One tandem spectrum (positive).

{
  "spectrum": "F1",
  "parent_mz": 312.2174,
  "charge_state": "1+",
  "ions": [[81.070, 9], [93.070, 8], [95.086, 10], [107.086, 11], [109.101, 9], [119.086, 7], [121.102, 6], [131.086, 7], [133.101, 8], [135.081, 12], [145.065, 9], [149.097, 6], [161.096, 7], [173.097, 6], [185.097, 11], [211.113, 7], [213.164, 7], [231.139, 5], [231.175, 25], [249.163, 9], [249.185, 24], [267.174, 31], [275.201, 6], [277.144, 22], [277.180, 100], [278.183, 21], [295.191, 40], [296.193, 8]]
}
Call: C17H30NO4+; most likely C17H26O4 as [M+NH4]+. No structure assigned. RT 203 s.
Assigned peaks: m/z 81.070 C6H9+; m/z 93.070 C7H9+; m/z 95.086 C7H11+; m/z 107.086 C8H11+; m/z 109.101 C8H13+; m/z 119.086 C9H11+; m/z 121.102 C9H13+; m/z 131.086 C10H11+; m/z 133.101 C10H13+; m/z 135.081 C9H11O+; m/z 145.065 C10H9O+; m/z 149.097 C10H13O+; m/z 161.096 C11H13O+; m/z 213.164 C16H21+; m/z 231.139 C15H19O2+; m/z 231.175 C16H23O+; m/z 249.185 C16H25O2+; m/z 277.180 C17H25O3+; m/z 295.191 C17H27O4+

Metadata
Sample origin: Rattus norvegicus
Mass spectrometer: Q Exactive
Material: feces
Project: ONR RatStudy
Tags: Sleep Deprivation
Repository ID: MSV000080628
